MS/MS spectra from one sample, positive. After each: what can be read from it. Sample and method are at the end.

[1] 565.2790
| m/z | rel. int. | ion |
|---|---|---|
| 81.0704 | 86 | C6H9+ |
| 123.0441 | 999 | C7H7O2+ |
| 147.0439 | 128 | C9H7O2+ |
| 151.0389 | 126 | C8H7O3+ |
| 163.0389 | 118 | C9H7O3+ |
| 165.0546 | 96 | C9H9O3+ |
| 189.0546 | 87 | C11H9O3+ |
| 231.1014 | 264 | C14H15O3+ |
| 395.2214 | 90 | C25H31O4+ |
| 413.2318 | 717 | C25H33O5+ |
Annotation: Composition C33H41O8+; not identified further. (p = 0.92). Energy setting: 27.5.

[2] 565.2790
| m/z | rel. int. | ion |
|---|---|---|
| 81.0704 | 109 | C6H9+ |
| 123.0441 | 999 | C7H7O2+ |
| 147.0438 | 170 | C9H7O2+ |
| 151.0388 | 131 | C8H7O3+ |
| 163.0389 | 128 | C9H7O3+ |
| 165.0546 | 104 | C9H9O3+ |
| 177.0544 | 91 | C10H9O3+ |
| 231.1012 | 294 | C14H15O3+ |
| 395.2214 | 99 | C25H31O4+ |
| 413.2316 | 776 | C25H33O5+ |
Annotation: Composition C33H41O8+; not identified further. (p = 0.92). Energy setting: 27.5.

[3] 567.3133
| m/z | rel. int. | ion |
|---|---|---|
| 67.0550 | 324 | C5H7+ |
| 79.0547 | 171 | C6H7+ |
| 81.0341 | 290 | C5H5O+ |
| 81.0704 | 273 | C6H9+ |
| 83.0497 | 171 | C5H7O+ |
| 91.0546 | 222 | C7H7+ |
| 93.0704 | 188 | C7H9+ |
| 259.0790 | 179 | C9H16NaO7+ |
| 283.1512 | 999 | C13H24NaO5+ |
| 339.1773 | 453 | C16H28NaO6+ |
Annotation: Likely formula C28H48O10 ([M+Na]+, ion C28H48NaO10+). (p = 0.91). Energy setting: 27.5.

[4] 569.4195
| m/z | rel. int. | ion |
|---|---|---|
| 55.0550 | 348 | C4H7+ |
| 67.0550 | 402 | C5H7+ |
| 79.0549 | 382 | C6H7+ |
| 81.0705 | 349 | C6H9+ |
| 91.0547 | 457 | C7H7+ |
| 93.0703 | 429 | C7H9+ |
| 105.0702 | 460 | C8H9+ |
| 119.0857 | 400 | C9H11+ |
| 133.1011 | 336 | C10H13+ |
| 275.2003 | 999 | C18H27O2+ |
Annotation: Composition C36H57O5+; not identified further. (p = 0.93). Energy setting: 27.5.

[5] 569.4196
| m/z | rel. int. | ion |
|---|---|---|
| 67.0550 | 406 | C5H7+ |
| 81.0705 | 696 | C6H9+ |
| 91.0547 | 539 | C7H7+ |
| 93.0703 | 429 | C7H9+ |
| 105.0702 | 637 | C8H9+ |
| 119.0856 | 628 | C9H11+ |
| 133.1012 | 519 | C10H13+ |
| 147.1167 | 537 | C11H15+ |
| 259.2054 | 999 | C18H27O+ |
| 275.2003 | 584 | C18H27O2+ |
Annotation: Composition C36H57O5+; not identified further. (p = 0.93). Energy setting: 27.5.

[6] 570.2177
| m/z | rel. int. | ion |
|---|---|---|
| 57.0343 | 63 | C3H5O+ |
| 71.0499 | 599 | C4H7O+ |
| 75.0447 | 43 | C3H7O2+ |
| 83.0497 | 51 | C5H7O+ |
| 85.0290 | 780 | C4H5O2+ |
| 91.0547 | 999 | C7H7+ |
| 97.0289 | 45 | C5H5O2+ |
| 129.0547 | 354 | C6H9O3+ |
| 147.0650 | 171 | C6H11O4+ |
| 245.0805 | 67 | C14H13O4+ |
Annotation: Likely formula C26H32O13 ([M+NH4]+, ion C26H36NO13+). (p = 1.00). Energy setting: 27.5.
Structure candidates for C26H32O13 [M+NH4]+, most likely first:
  benzyl 2-neohesperidosyloxy-6-hydroxybenzoate, CC1OC(OC2C(Oc3cccc(O)c3C(=O)OCc3ccccc3)OC(CO)C(O)C2O)C(O)C(O)C1O: 7%
  CC1OC(OCC2OC(Oc3ccc(C(=O)OCc4ccccc4)c(O)c3)C(O)C(O)C2O)C(O)C(O)C1O (in silico): 4%
  CC1OC(OC2C(O)C(CO)OC(Oc3cccc(O)c3C(=O)OCc3ccccc3)C2O)C(O)C(O)C1O: 3%
  CC1OC(OCC2OC(Oc3ccc(O)cc3C(=O)OCc3ccccc3)C(O)C(O)C2O)C(O)C(O)C1O (in silico): 3%
  other: 83%

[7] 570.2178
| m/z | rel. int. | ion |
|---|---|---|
| 57.0343 | 83 | C3H5O+ |
| 71.0499 | 662 | C4H7O+ |
| 85.0290 | 854 | C4H5O2+ |
| 91.0547 | 999 | C7H7+ |
| 107.0493 | 55 | C7H7O+ |
| 129.0547 | 330 | C6H9O3+ |
| 147.0651 | 142 | C6H11O4+ |
| 177.0908 | 61 | C11H13O2+ |
| 361.1640 | 65 | C20H25O6+ |
| 373.1266 | 57 |  |
Annotation: Likely formula C26H32O13 ([M+NH4]+, ion C26H36NO13+). (p = 0.97). Energy setting: 27.5.
Structure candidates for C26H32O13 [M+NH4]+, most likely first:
  benzyl 2-neohesperidosyloxy-6-hydroxybenzoate, CC1OC(OC2C(Oc3cccc(O)c3C(=O)OCc3ccccc3)OC(CO)C(O)C2O)C(O)C(O)C1O: 7%
  CC1OC(OCC2OC(Oc3ccc(C(=O)OCc4ccccc4)c(O)c3)C(O)C(O)C2O)C(O)C(O)C1O (in silico): 4%
  CC1OC(OC2C(O)C(CO)OC(Oc3cccc(O)c3C(=O)OCc3ccccc3)C2O)C(O)C(O)C1O: 3%
  CC1OC(OCC2OC(Oc3ccc(O)cc3C(=O)OCc3ccccc3)C(O)C(O)C2O)C(O)C(O)C1O (in silico): 3%
  other: 83%

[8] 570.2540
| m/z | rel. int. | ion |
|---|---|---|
| 157.0648 | 107 | C11H9O+ |
| 161.0596 | 114 | C10H9O2+ |
| 167.0703 | 326 | C9H11O3+ |
| 174.0675 | 132 | C11H10O2+• |
| 181.0858 | 327 | C10H13O3+ |
| 189.0908 | 419 | C12H13O2+ |
| 219.1013 | 679 |  |
| 317.1382 | 107 | C18H21O5+ |
| 343.1531 | 173 | C20H23O5+ |
| 361.1640 | 999 | C20H25O6+ |
Annotation: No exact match. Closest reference: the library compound, COc1ccc(C2Oc3c(OC)cc(CCCO)cc3C2COC2OC(CO)C(O)C(O)C2O)cc1OC ([M+NH4]+ 554.2596), shifted by +15.9949 (+O). Likely C27H36O12, observed as [M+NH4]+. The link is tentative. Energy setting: 27.5.

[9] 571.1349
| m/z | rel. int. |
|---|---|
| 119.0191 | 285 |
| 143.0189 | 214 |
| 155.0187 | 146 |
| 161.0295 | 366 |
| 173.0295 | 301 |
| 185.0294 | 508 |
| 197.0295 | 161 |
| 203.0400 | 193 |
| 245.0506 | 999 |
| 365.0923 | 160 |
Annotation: Unknown. Energy setting: 27.5.

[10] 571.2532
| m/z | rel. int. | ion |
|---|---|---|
| 123.0442 | 43 | C7H7O2+ |
| 167.0701 | 999 | C9H11O3+ |
| 193.0858 | 40 | C11H13O3+ |
| 361.1635 | 57 | C20H25O6+ |
Annotation: Composition C31H39O10+; not identified further. (p = 0.96). Energy setting: 27.5.

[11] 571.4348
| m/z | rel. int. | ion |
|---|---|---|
| 67.0550 | 564 | C5H7+ |
| 69.0706 | 399 | C5H9+ |
| 81.0705 | 579 | C6H9+ |
| 95.0859 | 564 | C7H11+ |
| 105.0702 | 410 | C8H9+ |
| 119.0857 | 410 | C9H11+ |
| 131.0856 | 400 | C10H11+ |
| 459.3463 | 615 | C29H47O4+ |
| 553.4243 | 999 | C36H57O4+ (H2O lost) |
| 571.4358 | 406 | C36H59O5+ (precursor) |
Annotation: Composition C36H59O5+; not identified further. (p = 0.96). Energy setting: 27.5.

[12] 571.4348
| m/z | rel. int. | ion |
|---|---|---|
| 67.0549 | 470 | C5H7+ |
| 81.0705 | 594 | C6H9+ |
| 91.0547 | 490 | C7H7+ |
| 93.0703 | 493 | C7H9+ |
| 95.0859 | 440 | C7H11+ |
| 105.0702 | 467 | C8H9+ |
| 165.1272 | 451 | C11H17O+ |
| 275.2003 | 999 | C18H27O2+ |
| 277.2159 | 661 | C18H29O2+ |
| 295.2265 | 551 | C18H31O3+ |
Annotation: Best ion formula, uncertain: C36H59O5+. (p = 0.77). Energy setting: 27.5.

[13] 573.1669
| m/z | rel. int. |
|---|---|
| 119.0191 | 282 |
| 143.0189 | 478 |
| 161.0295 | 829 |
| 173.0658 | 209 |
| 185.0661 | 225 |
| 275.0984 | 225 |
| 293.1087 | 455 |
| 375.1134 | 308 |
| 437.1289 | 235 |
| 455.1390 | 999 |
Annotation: No annotation. Energy setting: 27.5.

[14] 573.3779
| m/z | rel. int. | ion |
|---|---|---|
| 67.0550 | 737 | C5H7+ |
| 79.0548 | 652 | C6H7+ |
| 81.0705 | 999 | C6H9+ |
| 91.0547 | 629 | C7H7+ |
| 93.0703 | 631 | C7H9+ |
| 95.0860 | 460 | C7H11+ |
| 105.0702 | 598 | C8H9+ |
| 275.2003 | 642 | C18H27O2+ |
| 555.3666 | 639 | C34H51O6+ (H2O lost) |
| 573.3792 | 547 | C34H53O7+ (precursor) |
Annotation: Composition C34H53O7+; not identified further. (p = 0.95). Energy setting: 27.5.

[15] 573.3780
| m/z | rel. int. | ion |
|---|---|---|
| 67.0549 | 803 | C5H7+ |
| 79.0548 | 999 | C6H7+ |
| 81.0705 | 968 | C6H9+ |
| 91.0547 | 896 | C7H7+ |
| 93.0703 | 896 | C7H9+ |
| 105.0702 | 752 | C8H9+ |
| 119.0857 | 490 | C9H11+ |
| 275.2003 | 840 | C18H27O2+ |
| 281.1743 | 518 | C16H25O4+ |
| 555.3678 | 516 | C34H51O6+ (H2O lost) |
Annotation: Composition C34H53O7+; not identified further. (p = 0.95). Energy setting: 27.5.

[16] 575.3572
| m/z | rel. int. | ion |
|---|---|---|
| 67.0549 | 667 | C5H7+ |
| 79.0548 | 604 | C6H7+ |
| 81.0341 | 804 | C5H5O+ |
| 81.0705 | 999 | C6H9+ |
| 91.0547 | 591 | C7H7+ |
| 105.0702 | 489 | C8H9+ |
| 273.1846 | 537 | C18H25O2+ |
| 291.1950 | 651 | C18H27O3+ |
| 557.3469 | 654 | C33H49O7+ (H2O lost) |
| 575.3574 | 850 | C33H51O8+ (precursor) |
Annotation: Composition C33H51O8+; not identified further. (p = 0.93). Energy setting: 27.5.

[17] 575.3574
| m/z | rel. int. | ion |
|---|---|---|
| 55.0550 | 460 | C4H7+ |
| 67.0549 | 758 | C5H7+ |
| 79.0549 | 699 | C6H7+ |
| 81.0341 | 703 | C5H5O+ |
| 81.0705 | 999 | C6H9+ |
| 91.0547 | 599 | C7H7+ |
| 93.0704 | 519 | C7H9+ |
| 291.1950 | 543 | C18H27O3+ |
| 557.3467 | 986 | C33H49O7+ (H2O lost) |
| 575.3574 | 906 | C33H51O8+ (precursor) |
Annotation: Composition C33H51O8+; not identified further. (p = 0.93). Energy setting: 27.5.

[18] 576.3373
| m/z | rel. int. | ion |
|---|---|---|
| 86.0605 | 206 | C4H8NO+ |
| 95.0859 | 91 | C7H11+ |
| 116.1072 | 475 | C6H14NO+ |
| 119.0857 | 88 | C9H11+ |
| 254.2107 | 76 | C15H28NO2+ |
| 280.1904 | 86 | C16H26NO3+ |
| 298.2012 | 80 | C16H28NO4+ |
| 316.2115 | 999 | C16H30NO5+ |
| 414.2845 | 298 | C22H40NO6+ |
| 478.2645 | 157 | C22H40NO10+ (C6H10O lost) |
Annotation: Best ion formula, uncertain: C28H50NO11+. (p = 0.81). Energy setting: 27.5.

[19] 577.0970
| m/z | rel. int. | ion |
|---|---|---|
| 139.0388 | 999 | C7H7O3+ |
| 153.0181 | 136 | C7H5O4+ |
| 255.0279 | 48 |  |
| 335.0544 | 47 | C19H11O6+ |
| 363.0491 | 60 | C20H11O7+ |
| 381.0599 | 170 | C20H13O8+ |
| 391.0445 | 53 | C21H11O8+ |
| 409.0547 | 509 | C21H13O9+ |
| 421.0547 | 52 | C22H13O9+ |
| 439.0656 | 207 | C22H15O10+ |
Annotation: Composition C29H21O13+; not identified further. (p = 0.90). Energy setting: 27.5.

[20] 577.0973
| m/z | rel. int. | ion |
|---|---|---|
| 139.0389 | 999 | C7H7O3+ |
| 153.0181 | 129 | C7H5O4+ |
| 245.0444 | 51 | C13H9O5+ |
| 255.0282 | 47 |  |
| 363.0495 | 65 | C20H11O7+ |
| 381.0603 | 154 | C20H13O8+ |
| 391.0446 | 62 | C21H11O8+ |
| 409.0550 | 521 | C21H13O9+ |
| 421.0551 | 52 | C22H13O9+ |
| 439.0657 | 184 | C22H15O10+ |
Annotation: Composition C29H21O13+; not identified further. (p = 0.90). Energy setting: 27.5.

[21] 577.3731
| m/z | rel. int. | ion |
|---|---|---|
| 67.0549 | 786 | C5H7+ |
| 79.0548 | 791 | C6H7+ |
| 81.0341 | 523 | C5H5O+ |
| 81.0704 | 999 | C6H9+ |
| 91.0547 | 750 | C7H7+ |
| 93.0703 | 602 | C7H9+ |
| 105.0701 | 661 | C8H9+ |
| 119.0856 | 583 | C9H11+ |
| 275.2001 | 727 | C18H27O2+ |
| 559.3625 | 578 | C33H51O7+ (H2O lost) |
Annotation: Composition C33H53O8+; not identified further. (p = 0.96). Energy setting: 27.5.

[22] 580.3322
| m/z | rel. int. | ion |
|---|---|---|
| 55.0550 | 219 | C4H7+ |
| 67.0550 | 261 | C5H7+ |
| 69.0706 | 225 | C5H9+ |
| 79.0549 | 277 | C6H7+ |
| 81.0705 | 546 | C6H9+ |
| 93.0704 | 274 | C7H9+ |
| 273.1849 | 262 | C18H25O2+ |
| 291.1950 | 390 | C18H27O3+ |
| 365.2319 | 576 |  |
| 383.2424 | 999 | C21H35O6+ |
Annotation: Likely formula C27H46O12 ([M+NH4]+, ion C27H50NO12+). (p = 0.99). Energy setting: 27.5.

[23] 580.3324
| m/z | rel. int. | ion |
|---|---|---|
| 60.0452 | 867 | C2H6NO+ |
| 81.0705 | 205 | C6H9+ |
| 85.0290 | 300 | C4H5O2+ |
| 95.0860 | 186 | C7H11+ |
| 105.0702 | 162 | C8H9+ |
| 127.0390 | 216 | C6H7O3+ |
| 203.1796 | 156 | C15H23+ |
| 314.2686 | 191 | C18H36NO3+ |
| 332.2791 | 553 | C18H38NO4+ |
| 580.3326 | 999 | C27H50NO12+ (precursor) |
Annotation: Likely formula C27H49NO12 ([M+H]+, ion C27H50NO12+). (p = 0.96). Energy setting: 27.5.

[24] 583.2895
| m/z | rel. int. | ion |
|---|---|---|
| 67.0550 | 143 | C5H7+ |
| 81.0704 | 129 | C6H9+ |
| 123.0441 | 999 | C7H7O2+ |
| 147.0439 | 191 | C9H7O2+ |
| 151.0388 | 250 | C8H7O3+ |
| 163.0388 | 122 | C9H7O3+ |
| 177.0545 | 139 | C10H9O3+ |
| 231.1013 | 149 | C14H15O3+ |
| 413.2318 | 325 | C25H33O5+ |
| 431.2426 | 528 | C25H35O6+ |
Annotation: Best ion formula, uncertain: C33H43O9+. (p = 0.63). Energy setting: 27.5.

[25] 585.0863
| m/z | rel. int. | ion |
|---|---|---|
| 153.0181 | 541 | C7H5O4+ |
| 181.0131 | 40 | C8H5O5+ |
| 211.0387 | 136 | C13H7O3+ |
| 239.0336 | 198 |  |
| 249.1120 | 166 |  |
| 250.1154 | 71 |  |
| 267.0286 | 359 |  |
| 269.0443 | 83 | C15H9O5+ |
| 295.0234 | 999 |  |
| 403.0443 | 95 |  |
Annotation: Composition C27H21O15+; not identified further. (p = 0.93). Energy setting: 27.5.

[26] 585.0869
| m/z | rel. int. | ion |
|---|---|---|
| 153.0181 | 568 | C7H5O4+ |
| 181.0129 | 42 | C8H5O5+ |
| 187.0390 | 41 | C11H7O3+ |
| 211.0387 | 150 | C13H7O3+ |
| 239.0337 | 224 |  |
| 267.0285 | 396 |  |
| 269.0441 | 77 | C15H9O5+ |
| 295.0234 | 999 |  |
| 403.0444 | 98 |  |
Annotation: Composition C27H21O15+; not identified further. (p = 0.93). Energy setting: 27.5.

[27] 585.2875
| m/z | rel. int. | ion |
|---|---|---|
| 121.0286 | 22 | C7H5O2+ |
| 185.0420 | 10 | C6H10NaO5+ |
| 203.0526 | 15 | C6H12NaO6+ |
| 259.0780 | 18 | C9H16NaO7+ |
| 303.0490 | 26 | C15H11O7+ |
| 331.0997 | 23 | C12H20NaO9+ |
| 423.2344 | 16 | C21H36NaO7+ |
| 457.2038 | 18 | C20H34NaO10+ |
| 471.2199 | 10 | C21H36NaO10+ |
| 585.2877 | 999 | C27H46NaO12+ (precursor) |
Annotation: Likely formula C27H46O12 ([M+Na]+, ion C27H46NaO12+). (p = 0.91). Energy setting: 27.5.

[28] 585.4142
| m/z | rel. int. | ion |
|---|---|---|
| 67.0550 | 209 | C5H7+ |
| 81.0705 | 297 | C6H9+ |
| 83.0861 | 198 | C6H11+ |
| 91.0548 | 202 | C7H7+ |
| 93.0703 | 220 | C7H9+ |
| 95.0496 | 225 | C6H7O+ |
| 95.0860 | 203 | C7H11+ |
| 105.0702 | 236 | C8H9+ |
| 275.2004 | 999 | C18H27O2+ |
| 293.2108 | 680 | C18H29O3+ |
Annotation: Composition C36H57O6+; not identified further. (p = 0.94). Energy setting: 27.5.

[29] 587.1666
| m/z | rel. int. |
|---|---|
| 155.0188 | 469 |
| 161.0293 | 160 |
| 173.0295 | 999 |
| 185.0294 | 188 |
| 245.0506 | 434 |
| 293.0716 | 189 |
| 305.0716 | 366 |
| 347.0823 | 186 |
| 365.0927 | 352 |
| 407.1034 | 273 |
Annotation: Unknown. Energy setting: 27.5.

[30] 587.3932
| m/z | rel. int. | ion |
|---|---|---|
| 107.0858 | 373 | C8H11+ |
| 119.0856 | 332 | C9H11+ |
| 133.1012 | 332 | C10H13+ |
| 145.1010 | 332 | C11H13+ |
| 215.1429 | 296 | C15H19O+ |
| 243.1376 | 294 | C16H19O2+ |
| 261.1479 | 299 | C16H21O3+ |
| 279.1584 | 999 | C16H23O4+ |
| 451.3199 | 363 | C30H43O3+ |
| 469.3307 | 465 | C30H45O4+ |
Annotation: Composition C35H55O7+; not identified further. (p = 1.00). Energy setting: 27.5.

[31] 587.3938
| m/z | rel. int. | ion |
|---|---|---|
| 93.0704 | 323 | C7H9+ |
| 107.0859 | 316 | C8H11+ |
| 119.0857 | 404 | C9H11+ |
| 133.1012 | 386 | C10H13+ |
| 145.1011 | 373 | C11H13+ |
| 161.0960 | 372 | C11H13O+ |
| 243.1384 | 313 | C16H19O2+ |
| 279.1586 | 999 | C16H23O4+ |
| 451.3195 | 364 | C30H43O3+ |
| 469.3315 | 413 | C30H45O4+ |
Annotation: Composition C35H55O7+; not identified further. (p = 1.00). Energy setting: 27.5.

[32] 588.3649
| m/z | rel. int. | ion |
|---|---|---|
| 60.0816 | 55 | C3H10N+ |
| 86.0969 | 256 | C5H12N+ |
| 124.9999 | 187 | C2H6O4P+ |
| 184.0731 | 999 | C5H15NO4P+ |
| 588.3660 | 52 | C30H55NO8P+ (precursor) |
Annotation: [M+H]+ of PC 22:3, C30H54NO8P. (p = 0.93). Energy setting: 27.5.

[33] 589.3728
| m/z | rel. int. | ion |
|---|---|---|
| 55.0550 | 393 | C4H7+ |
| 67.0550 | 555 | C5H7+ |
| 79.0548 | 604 | C6H7+ |
| 81.0705 | 610 | C6H9+ |
| 91.0547 | 558 | C7H7+ |
| 93.0703 | 558 | C7H9+ |
| 105.0702 | 420 | C8H9+ |
| 281.1746 | 415 | C16H25O4+ |
| 291.1950 | 999 | C18H27O3+ |
| 571.3623 | 935 | C34H51O7+ (H2O lost) |
Annotation: Composition C34H53O8+; not identified further. (p = 0.95). Energy setting: 27.5.

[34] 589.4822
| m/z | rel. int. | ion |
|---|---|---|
| 81.0705 | 446 | C6H9+ |
| 91.0547 | 419 | C7H7+ |
| 95.0860 | 441 | C7H11+ |
| 105.0701 | 562 | C8H9+ |
| 119.0859 | 379 | C9H11+ |
| 147.1164 | 420 | C11H15+ |
| 241.1954 | 409 | C18H25+ |
| 259.2057 | 999 | C18H27O+ |
| 313.2728 | 990 | C19H37O3+ |
| 333.2415 | 659 | C21H33O3+ |
Annotation: Likely formula C37H64O5 ([M+H]+, ion C37H65O5+). Class: Glycerolipids. (p = 0.91). Energy setting: 27.5.

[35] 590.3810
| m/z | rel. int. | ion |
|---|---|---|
| 60.0816 | 58 | C3H10N+ |
| 86.0969 | 306 | C5H12N+ |
| 124.9999 | 211 | C2H6O4P+ |
| 184.0732 | 999 | C5H15NO4P+ |
| 590.3800 | 46 | C30H57NO8P+ (precursor) |
Annotation: [M+H]+ of PC 22:2, C30H56NO8P. (p = 0.96). Energy setting: 27.5.

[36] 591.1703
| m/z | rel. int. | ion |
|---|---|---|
| 71.0499 | 416 | C4H7O+ |
| 85.0290 | 380 | C4H5O2+ |
| 129.0546 | 75 | C6H9O3+ |
| 153.0181 | 95 | C7H5O4+ |
| 342.0361 | 96 |  |
| 367.0808 | 103 | C20H15O7+ |
| 370.0313 | 208 | C18H10O9+• |
| 395.0758 | 335 | C21H15O8+ |
| 413.0862 | 999 | C21H17O9+ |
| 445.1125 | 391 | C22H21O10+ |
Annotation: Likely formula C28H30O14 ([M+H]+, ion C28H31O14+). (p = 0.93). Energy setting: 27.5.

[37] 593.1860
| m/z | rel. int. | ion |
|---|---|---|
| 57.0343 | 143 | C3H5O+ |
| 71.0499 | 916 | C4H7O+ |
| 85.0290 | 966 | C4H5O2+ |
| 129.0546 | 243 | C6H9O3+ |
| 313.1068 | 265 | C18H17O5+ |
| 325.1067 | 133 | C19H17O5+ |
| 341.1017 | 153 | C19H17O6+ |
| 369.0971 | 122 | C20H17O7+ |
| 415.1023 | 999 | C21H19O9+ |
| 447.1284 | 339 | C22H23O10+ |
Annotation: Likely formula C28H32O14 ([M+H]+, ion C28H33O14+). (p = 0.96). Energy setting: 27.5.

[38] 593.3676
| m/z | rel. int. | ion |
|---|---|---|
| 67.0550 | 644 | C5H7+ |
| 79.0548 | 548 | C6H7+ |
| 81.0341 | 477 | C5H5O+ |
| 81.0705 | 999 | C6H9+ |
| 91.0545 | 450 | C7H7+ |
| 93.0703 | 433 | C7H9+ |
| 153.0181 | 587 | C7H5O4+ |
| 211.1326 | 454 | C12H19O3+ |
| 291.1950 | 603 | C18H27O3+ |
| 575.2252 | 821 |  |
Annotation: Composition C33H53O9+; not identified further. (p = 0.93). Energy setting: 27.5.
